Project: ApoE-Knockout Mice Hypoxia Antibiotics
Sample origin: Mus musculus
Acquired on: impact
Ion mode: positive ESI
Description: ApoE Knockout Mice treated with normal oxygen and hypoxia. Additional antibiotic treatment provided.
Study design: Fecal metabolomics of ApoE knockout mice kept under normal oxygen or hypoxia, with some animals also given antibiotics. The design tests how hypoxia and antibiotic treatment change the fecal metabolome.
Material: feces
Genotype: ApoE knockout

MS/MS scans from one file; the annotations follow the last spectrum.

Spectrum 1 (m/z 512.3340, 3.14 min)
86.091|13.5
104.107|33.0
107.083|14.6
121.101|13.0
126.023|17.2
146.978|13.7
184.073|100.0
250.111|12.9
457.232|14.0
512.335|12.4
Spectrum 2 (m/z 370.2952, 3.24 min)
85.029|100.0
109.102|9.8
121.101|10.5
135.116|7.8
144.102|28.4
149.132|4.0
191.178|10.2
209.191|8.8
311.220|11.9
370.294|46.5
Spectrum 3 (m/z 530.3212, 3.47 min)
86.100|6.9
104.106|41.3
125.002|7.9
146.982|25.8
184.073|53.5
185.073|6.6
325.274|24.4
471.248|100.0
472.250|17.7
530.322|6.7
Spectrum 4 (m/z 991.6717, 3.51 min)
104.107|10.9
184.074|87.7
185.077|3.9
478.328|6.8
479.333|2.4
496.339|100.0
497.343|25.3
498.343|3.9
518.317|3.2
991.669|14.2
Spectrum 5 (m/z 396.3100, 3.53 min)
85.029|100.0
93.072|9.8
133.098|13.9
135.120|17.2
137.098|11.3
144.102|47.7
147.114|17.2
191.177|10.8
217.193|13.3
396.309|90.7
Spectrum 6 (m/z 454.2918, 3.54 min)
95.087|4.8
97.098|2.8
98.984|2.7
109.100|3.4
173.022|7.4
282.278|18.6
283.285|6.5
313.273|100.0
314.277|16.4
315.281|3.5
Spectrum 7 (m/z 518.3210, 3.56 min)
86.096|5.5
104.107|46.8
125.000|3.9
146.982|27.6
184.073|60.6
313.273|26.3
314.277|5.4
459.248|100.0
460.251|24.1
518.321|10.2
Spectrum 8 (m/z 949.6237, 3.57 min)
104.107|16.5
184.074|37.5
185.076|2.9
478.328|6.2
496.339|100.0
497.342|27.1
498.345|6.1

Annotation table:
1 (512.3340): Ion formula C24H51NO8P+; adduct and structure open. Class: Glycerophospholipids.
Fragment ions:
- 104.107 C5H14NO+
- 121.101 C9H13+
- 184.073 C5H15NO4P+
- 512.335 precursor
2 (370.2952): [M+H]+ of CAR 14:1, C21H39NO4 (rule-based lipid annotation). Double-bond position and branching are not determined.
Fragment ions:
- 85.029 C4H5O2+
- 109.102 C8H13+
- 121.101 C9H13+
- 135.116 C10H15+
- 144.102 C7H14NO2+
- 149.132 C11H17+
- 209.191 C14H25O+
- 311.220 C18H31O4+ loss of C3H9N
- 370.294 precursor
3 (530.3212): C25H50NNaO7P+; most likely C25H50NO7P as [M+Na]+. No structure assigned. Class: Glycerophospholipids.
Fragment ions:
- 104.106 C5H14NO+
- 146.982 C2H5NaO4P+
- 325.274 C20H37O3+
- 471.248 C22H41NaO7P+ loss of C3H9N
- 530.322 precursor
4 (991.6717): Ion formula C48H101N2O14P2+; adduct and structure open. Class: Glycerophospholipids. Estimated probability 0.98.
Fragment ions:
- 104.107 C5H14NO+
- 184.074 C5H15NO4P+
- 478.328 C24H49NO6P+
- 991.669 precursor
5 (396.3100): Ion formula C23H42NO4+; adduct and structure open. Class: Fatty Acyls. Estimated probability 0.98.
Fragment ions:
- 85.029 C4H5O2+
- 144.102 C7H14NO2+
- 396.309 precursor
6 (454.2918): Level 3: LPE 16:0 | C21H44NO7P | [M+H]+. The spectrum gives chain length, not branching or attachment site.
Fragment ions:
- 173.022 C3H10O6P+
- 282.278 C18H36NO+
- 313.273 C19H37O3+
7 (518.3210): C24H50NO7P, [M+Na]+: LPC 16:0 or an isomer (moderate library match). Branching and the place of the chain on the backbone are not determined. (lysophosphatidylcholine).
Fragment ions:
- 86.096 C5H12N+
- 104.107 C5H14NO+
- 146.982 C2H5NaO4P+
- 313.273 C19H37O3+
- 459.248 C21H41NaO7P+ loss of C3H9N
- 518.321 precursor
8 (949.6237): Unassigned.
